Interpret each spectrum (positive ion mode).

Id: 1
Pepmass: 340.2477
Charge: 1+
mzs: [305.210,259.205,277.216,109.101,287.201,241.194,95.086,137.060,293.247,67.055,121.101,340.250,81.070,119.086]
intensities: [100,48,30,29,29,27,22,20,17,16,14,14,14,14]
annotation: ["C19H29O3+","C18H27O+","C18H29O2+","C8H13+","C19H27O2+","C18H25+","C7H11+","C8H9O2+",null,"C5H7+","C9H13+","C19H34NO4+ (precursor)","C6H9+","C9H11+"]
Annotation: Ion C19H34NO4+, likely [M+NH4]+ of C19H30O4; structure open. Retention 5.1 min.

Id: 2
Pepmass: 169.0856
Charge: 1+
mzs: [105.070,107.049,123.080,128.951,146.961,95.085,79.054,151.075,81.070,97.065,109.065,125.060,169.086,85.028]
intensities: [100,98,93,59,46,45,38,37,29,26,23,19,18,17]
annotation: ["C8H9+","C7H7O+","C8H11O+",null,null,"C7H11+","C6H7+","C9H11O2+","C6H9+","C6H9O+","C7H9O+","C7H9O2+","C9H13O3+ (precursor)","C4H5O2+"]
Annotation: Best ion formula, uncertain: C9H13O3+. May be an in-source fragment. Retention 4.6 min.

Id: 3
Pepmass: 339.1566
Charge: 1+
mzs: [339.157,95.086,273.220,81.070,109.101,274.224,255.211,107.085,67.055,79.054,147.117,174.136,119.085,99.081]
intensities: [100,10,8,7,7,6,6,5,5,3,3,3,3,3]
annotation: ["C19H24NaO4+ (precursor)","C7H11+",null,"C6H9+","C8H13+",null,null,"C8H11+","C5H7+","C6H7+","C11H15+",null,"C9H11+","C6H11O+"]
Annotation: The ion is C19H24NaO4+. Likely class: Benzopyrans. This ion alone may not settle the call. Retention 5.4 min.

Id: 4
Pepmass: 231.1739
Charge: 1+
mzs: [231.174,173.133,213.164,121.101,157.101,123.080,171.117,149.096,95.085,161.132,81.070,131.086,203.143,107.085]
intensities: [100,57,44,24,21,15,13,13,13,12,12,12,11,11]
annotation: ["C16H23O+ (precursor)","C13H17+","C16H21+","C9H13+","C12H13+","C8H11O+","C13H15+","C10H13O+","C7H11+","C12H17+","C6H9+","C10H11+","C14H19O+","C8H11+"]
Annotation: The ion is C16H23O+. Retention 4.6 min.

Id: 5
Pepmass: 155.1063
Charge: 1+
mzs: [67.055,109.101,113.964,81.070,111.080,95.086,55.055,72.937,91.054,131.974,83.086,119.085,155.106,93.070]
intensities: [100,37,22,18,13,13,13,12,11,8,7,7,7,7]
annotation: ["C5H7+","C8H13+",null,"C6H9+","C7H11O+","C7H11+","C4H7+",null,"C7H7+",null,"C6H11+","C9H11+","C9H15O2+ (precursor)","C7H9+"]
Annotation: The ion is C9H15O2+. Retention 5.5 min.

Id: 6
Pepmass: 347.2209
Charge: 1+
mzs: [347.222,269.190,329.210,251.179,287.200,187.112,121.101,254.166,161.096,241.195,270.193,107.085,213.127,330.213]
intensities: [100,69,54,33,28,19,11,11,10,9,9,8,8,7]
annotation: ["C21H31O4+ (precursor)","C19H25O+","C21H29O3+","C19H23+","C19H27O2+","C13H15O+","C9H13+",null,"C11H13O+","C18H25+",null,"C8H11+","C15H17O+",null]
Annotation: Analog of 7beta,18-Dihydroxykaurenolide (C=C1CC23CC1CCC2C1(C)CCCC2(CO)C(=O)OC(C21)C3O); mass difference +14.0157, +CH2. Likely C21H30O4, observed as [M+H]+. Treat the relationship as a lead only. Retention 5.3 min.

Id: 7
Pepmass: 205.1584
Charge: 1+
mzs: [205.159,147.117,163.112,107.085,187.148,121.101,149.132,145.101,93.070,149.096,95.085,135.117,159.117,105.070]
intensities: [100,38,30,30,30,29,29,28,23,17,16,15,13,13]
annotation: ["C14H21O+ (precursor)","C11H15+","C11H15O+","C8H11+","C14H19+","C9H13+","C11H17+","C11H13+","C7H9+","C10H13O+","C7H11+","C10H15+","C12H15+","C8H9+"]
Annotation: The ion is C14H21O+. Retention 5.1 min.

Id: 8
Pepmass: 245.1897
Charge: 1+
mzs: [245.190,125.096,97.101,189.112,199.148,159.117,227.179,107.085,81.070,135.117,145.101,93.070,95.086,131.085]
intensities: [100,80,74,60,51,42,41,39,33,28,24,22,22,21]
annotation: ["C17H25O+ (precursor)","C8H13O+","C7H13+",null,"C15H19+","C12H15+","C17H23+","C8H11+","C6H9+","C10H15+","C11H13+","C7H9+","C7H11+","C10H11+"]
Annotation: The ion is C17H25O+. Retention 5.0 min.

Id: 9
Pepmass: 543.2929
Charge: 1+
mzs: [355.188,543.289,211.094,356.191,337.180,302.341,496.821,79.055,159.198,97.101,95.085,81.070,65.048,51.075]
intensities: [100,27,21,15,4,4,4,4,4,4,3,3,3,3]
annotation: ["C20H28NaO4+","C29H44NaO8+ (precursor)","C9H16NaO4+",null,null,null,null,null,null,null,null,null,null,null]
Annotation: Ion C29H44NaO8+, likely [M+Na]+ of C29H44O8; structure open. Retention 5.2 min.

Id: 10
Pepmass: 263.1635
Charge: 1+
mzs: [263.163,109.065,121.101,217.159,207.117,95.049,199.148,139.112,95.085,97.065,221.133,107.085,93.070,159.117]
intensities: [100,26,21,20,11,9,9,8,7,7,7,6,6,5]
annotation: ["C16H23O3+ (precursor)","C7H9O+","C9H13+","C15H21O+",null,"C6H7O+","C15H19+","C9H15O+","C7H11+",null,null,"C8H11+","C7H9+","C12H15+"]
Annotation: Level 3: related to the [M+H]+ ion of 7-ethenyl-1,4a,7-trimethyl-6-oxo-2,3,4,8,8a,9,10,10a-octahydrophenanthrene-1-carboxylic acid, C=CC1(C)CC2CCC3C(C)(C(=O)O)CCCC3(C)C2=CC1=O, with -C4H6 (-54.0470 Da). So [M+H]+ of C16H22O3. Treat the relationship as a lead only. Retention 4.8 min.

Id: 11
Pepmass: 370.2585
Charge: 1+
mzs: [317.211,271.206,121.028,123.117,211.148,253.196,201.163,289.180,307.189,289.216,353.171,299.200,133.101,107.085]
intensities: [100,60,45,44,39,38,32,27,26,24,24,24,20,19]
annotation: ["C20H29O3+","C19H27O+","C7H5O2+","C9H15+",null,"C19H25+","C15H21+","C18H25O3+","C18H27O4+","C19H29O2+",null,"C20H27O2+","C10H13+","C8H11+"]
Annotation: Ion C20H36NO5+, likely [M+NH4]+ of C20H32O5; structure open. Retention 4.5 min.

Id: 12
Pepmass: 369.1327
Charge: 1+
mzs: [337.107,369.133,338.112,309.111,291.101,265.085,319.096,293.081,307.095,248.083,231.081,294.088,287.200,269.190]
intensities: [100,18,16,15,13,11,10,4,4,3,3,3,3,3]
annotation: ["C20H17O5+","C21H21O6+ (precursor)",null,"C19H17O4+","C19H15O3+","C17H13O3+","C20H15O4+","C18H13O4+",null,null,null,null,null,null]
Annotation: The ion is C21H21O6+. Retention 4.6 min.

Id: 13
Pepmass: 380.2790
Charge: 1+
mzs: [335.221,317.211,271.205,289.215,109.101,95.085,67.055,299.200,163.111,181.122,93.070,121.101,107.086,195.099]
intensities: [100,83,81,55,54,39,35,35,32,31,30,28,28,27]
annotation: ["C20H31O4+","C20H29O3+","C19H27O+","C19H29O2+","C8H13+","C7H11+","C5H7+","C20H27O2+","C11H15O+","C11H17O2+","C7H9+","C9H13+","C8H11+",null]
Annotation: The ion is C22H38NO4+. Retention 5.2 min.

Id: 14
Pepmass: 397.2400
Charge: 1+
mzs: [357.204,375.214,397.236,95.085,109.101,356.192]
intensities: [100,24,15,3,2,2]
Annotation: No annotation. Retention 5.3 min.

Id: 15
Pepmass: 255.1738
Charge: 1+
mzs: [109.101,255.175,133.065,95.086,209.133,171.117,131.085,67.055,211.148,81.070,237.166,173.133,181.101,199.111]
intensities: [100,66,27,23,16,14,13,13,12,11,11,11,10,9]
annotation: ["C8H13+","C18H23O+ (precursor)","C9H9O+","C7H11+","C16H17+","C13H15+","C10H11+","C5H7+","C16H19+","C6H9+",null,"C13H17+","C14H13+","C14H15O+"]
Annotation: The ion is C18H23O+. Retention 4.5 min.

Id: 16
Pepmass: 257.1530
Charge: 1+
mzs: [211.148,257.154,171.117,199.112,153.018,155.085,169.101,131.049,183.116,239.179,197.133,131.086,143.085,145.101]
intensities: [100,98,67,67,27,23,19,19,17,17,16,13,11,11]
annotation: ["C16H19+","C17H21O2+ (precursor)","C13H15+","C14H15O+",null,"C12H11+","C13H13+","C9H7O+","C14H15+",null,"C15H17+","C10H11+","C11H11+","C11H13+"]
Annotation: The ion is C17H21O2+. Retention 5.1 min.

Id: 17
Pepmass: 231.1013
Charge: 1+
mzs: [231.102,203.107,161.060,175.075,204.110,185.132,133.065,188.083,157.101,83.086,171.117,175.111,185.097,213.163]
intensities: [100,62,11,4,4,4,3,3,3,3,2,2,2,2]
annotation: ["C14H15O3+ (precursor)","C13H15O2+","C10H9O2+","C11H11O2+",null,null,"C9H9O+",null,"C12H13+","C6H11+",null,null,null,null]
Annotation: The ion is C14H15O3+. Retention 4.7 min.

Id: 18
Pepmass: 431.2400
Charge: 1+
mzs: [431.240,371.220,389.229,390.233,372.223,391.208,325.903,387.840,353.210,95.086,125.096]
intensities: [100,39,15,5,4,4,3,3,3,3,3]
annotation: ["C23H36NaO6+ (precursor)","C21H32NaO4+","C21H34NaO5+",null,null,"C20H32NaO6+",null,null,"C21H30NaO3+","C7H11+","C8H13O+"]
Annotation: The ion is C23H36NaO6+. Retention 5.0 min.

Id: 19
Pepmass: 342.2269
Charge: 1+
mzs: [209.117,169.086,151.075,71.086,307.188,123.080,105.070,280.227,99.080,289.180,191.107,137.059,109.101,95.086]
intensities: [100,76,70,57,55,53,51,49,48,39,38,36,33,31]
annotation: ["C12H17O3+","C9H13O3+","C9H11O2+","C5H11+",null,"C8H11O+","C8H9+","C17H30NO2+","C6H11O+","C18H25O3+",null,"C8H9O2+","C8H13+","C7H11+"]
Annotation: The ion is C18H32NO5+. Retention 4.5 min.

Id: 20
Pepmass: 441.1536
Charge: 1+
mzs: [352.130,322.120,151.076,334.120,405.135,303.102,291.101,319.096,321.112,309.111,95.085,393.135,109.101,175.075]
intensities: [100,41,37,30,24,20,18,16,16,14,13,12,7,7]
annotation: ["C21H20O5+•","C20H18O4+•","C9H11O2+","C21H18O4+•",null,"C20H15O3+","C19H15O3+","C20H15O4+","C20H17O4+","C19H17O4+","C7H11+",null,"C8H13+","C11H11O2+"]
Annotation: Best ion formula, uncertain: C24H25O8+. Retention 4.7 min.

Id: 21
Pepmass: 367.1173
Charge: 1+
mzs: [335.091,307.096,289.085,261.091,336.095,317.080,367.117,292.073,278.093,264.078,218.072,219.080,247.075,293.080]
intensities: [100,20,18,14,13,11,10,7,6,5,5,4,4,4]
annotation: ["C20H15O5+","C19H15O4+","C19H13O3+","C18H13O2+",null,"C20H13O4+","C21H19O6+ (precursor)",null,null,null,null,"C16H11O+","C17H11O2+","C18H13O4+"]
Annotation: The ion is C21H19O6+. Retention 5.0 min.

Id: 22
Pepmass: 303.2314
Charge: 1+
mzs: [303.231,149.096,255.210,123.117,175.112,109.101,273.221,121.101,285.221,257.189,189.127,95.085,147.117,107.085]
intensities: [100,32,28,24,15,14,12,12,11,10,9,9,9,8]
annotation: ["C20H31O2+ (precursor)","C10H13O+","C19H27+","C9H15+","C12H15O+","C8H13+","C19H29O+","C9H13+","C20H29O+","C18H25O+","C13H17O+","C7H11+","C11H15+","C8H11+"]
Annotation: The ion is C20H31O2+. Retention 4.8 min.

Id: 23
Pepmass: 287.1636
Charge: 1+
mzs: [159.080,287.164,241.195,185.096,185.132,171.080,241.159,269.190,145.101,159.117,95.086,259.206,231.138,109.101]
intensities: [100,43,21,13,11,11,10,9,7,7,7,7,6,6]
annotation: ["C11H11O+","C18H23O3+ (precursor)",null,"C13H13O+","C14H17+","C12H11O+","C17H21O+",null,"C11H13+","C12H15+","C7H11+",null,"C15H19O2+","C8H13+"]
Annotation: Ion C18H23O3+, likely [M+H]+ of C18H22O3; structure open. Likely class: Prenol lipids. Retention 5.4 min.
Chance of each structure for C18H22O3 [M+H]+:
Cc1ccc2c(c1)C(=O)CC1C(C)(C(=O)O)CCCC21C, p=0.20
Cc1ccc2c(c1)C1(C)CCCC(C)(C(=O)O)C1CC2=O (in silico), p=0.03
other, p=0.77

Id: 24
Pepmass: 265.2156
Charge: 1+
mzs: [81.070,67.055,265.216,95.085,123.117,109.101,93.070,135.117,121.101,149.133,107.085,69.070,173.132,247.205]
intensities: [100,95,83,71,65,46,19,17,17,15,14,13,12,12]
annotation: ["C6H9+","C5H7+","C17H29O2+ (precursor)","C7H11+","C9H15+","C8H13+","C7H9+","C10H15+","C9H13+","C11H17+","C8H11+","C5H9+",null,"C17H27O+"]
Annotation: The ion is C17H29O2+. Retention 5.3 min.

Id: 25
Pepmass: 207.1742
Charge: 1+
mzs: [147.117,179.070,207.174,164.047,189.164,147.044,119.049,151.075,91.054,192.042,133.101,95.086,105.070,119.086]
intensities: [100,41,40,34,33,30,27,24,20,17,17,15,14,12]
annotation: ["C11H15+",null,"C14H23O+ (precursor)",null,"C14H21+",null,null,null,"C7H7+",null,"C10H13+","C7H11+","C8H9+","C9H11+"]
Annotation: The ion is C14H23O+. Retention 4.6 min.

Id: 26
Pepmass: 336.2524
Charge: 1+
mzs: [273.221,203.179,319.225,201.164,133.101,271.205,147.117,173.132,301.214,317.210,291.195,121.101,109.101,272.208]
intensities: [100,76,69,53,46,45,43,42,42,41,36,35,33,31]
annotation: ["C19H29O+","C15H23+",null,"C15H21+","C10H13+","C19H27O+","C11H15+","C13H17+",null,null,"C18H27O3+","C9H13+","C8H13+",null]
Annotation: The ion is C20H34NO3+. Retention 5.1 min.

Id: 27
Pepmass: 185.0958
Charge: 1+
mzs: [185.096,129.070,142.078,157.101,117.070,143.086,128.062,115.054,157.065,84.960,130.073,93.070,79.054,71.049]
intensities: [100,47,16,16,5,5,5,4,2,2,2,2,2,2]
annotation: ["C13H13O+ (precursor)","C10H9+","C11H10+•","C12H13+","C9H9+","C11H11+","C10H8+•","C9H7+","C11H9O+",null,null,"C7H9+","C6H7+",null]
Annotation: The ion is C13H13O+. Retention 4.6 min.

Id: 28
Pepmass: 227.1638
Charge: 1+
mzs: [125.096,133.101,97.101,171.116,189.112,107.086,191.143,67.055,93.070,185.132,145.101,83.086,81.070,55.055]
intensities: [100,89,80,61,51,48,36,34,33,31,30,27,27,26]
annotation: ["C8H13O+","C10H13+","C7H13+",null,null,"C8H11+","C13H19O+","C5H7+","C7H9+",null,"C11H13+","C6H11+","C6H9+","C4H7+"]
Annotation: The ion is C13H23O3+. Retention 4.5 min.

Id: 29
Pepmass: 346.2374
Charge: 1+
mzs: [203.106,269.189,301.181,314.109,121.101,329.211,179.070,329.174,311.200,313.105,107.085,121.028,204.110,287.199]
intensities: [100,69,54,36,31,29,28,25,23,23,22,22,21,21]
annotation: ["C13H15O2+",null,null,null,"C9H13+","C21H29O3+","C10H11O3+",null,"C21H27O2+",null,"C8H11+","C7H5O2+",null,null]
Annotation: Ion C21H32NO3+, likely [M+NH4]+ of C21H28O3; structure open. Retention 5.1 min.
Chance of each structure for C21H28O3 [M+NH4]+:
methyl 7-oxodehydroabietate, COC(=O)C1(C)CCCC2(C)c3ccc(C(C)C)cc3C(=O)CC12, p=0.33
other, p=0.67

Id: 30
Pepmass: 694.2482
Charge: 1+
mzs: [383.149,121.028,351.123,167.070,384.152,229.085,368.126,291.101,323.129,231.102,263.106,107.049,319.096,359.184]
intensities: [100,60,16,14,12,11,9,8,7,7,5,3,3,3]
annotation: ["C22H23O6+","C7H5O2+","C21H19O5+","C9H11O3+",null,"C14H13O3+",null,"C19H15O3+",null,"C14H15O3+","C18H15O2+",null,null,null]
Annotation: Ion C36H40NO13+, likely [M+NH4]+ of C36H36O13; structure open. Retention 4.7 min.

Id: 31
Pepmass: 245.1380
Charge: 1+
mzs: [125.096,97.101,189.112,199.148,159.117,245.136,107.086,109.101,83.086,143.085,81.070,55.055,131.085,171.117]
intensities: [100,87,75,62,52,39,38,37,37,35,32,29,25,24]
annotation: ["C8H13O+","C7H13+","C9H17O4+",null,null,"C12H21O5+ (precursor)","C8H11+","C8H13+","C6H11+","C11H11+","C6H9+","C4H7+","C10H11+",null]
Annotation: The ion is C12H21O5+. This ion alone may not settle the call. Retention 5.0 min.

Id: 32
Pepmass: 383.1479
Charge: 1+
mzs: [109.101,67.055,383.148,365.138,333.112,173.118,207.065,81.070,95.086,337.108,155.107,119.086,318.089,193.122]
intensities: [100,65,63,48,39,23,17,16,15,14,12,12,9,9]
annotation: ["C8H13+","C5H7+","C22H23O6+ (precursor)","C22H21O5+","C21H17O4+",null,"C11H11O4+","C6H9+","C7H11+","C20H17O5+","C9H15O2+","C9H11+",null,"C12H17O2+"]
Annotation: Best ion formula, uncertain: C22H23O6+. Retention 5.2 min.

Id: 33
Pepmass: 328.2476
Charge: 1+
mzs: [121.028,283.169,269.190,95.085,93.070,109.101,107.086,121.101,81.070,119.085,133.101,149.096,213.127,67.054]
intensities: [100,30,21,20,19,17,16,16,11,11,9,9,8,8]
annotation: ["C7H5O2+",null,null,"C7H11+","C7H9+","C8H13+","C8H11+","C9H13+","C6H9+","C9H11+","C10H13+","C10H13O+",null,"C5H7+"]
Annotation: Ion C18H34NO4+, likely [M+NH4]+ of C18H30O4; structure open. Retention 5.2 min.

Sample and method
MS platform: Q Exactive
Preparation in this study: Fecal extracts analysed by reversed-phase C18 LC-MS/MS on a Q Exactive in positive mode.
Run type: medium control
Data set: ONR Primary - Rat - fecal
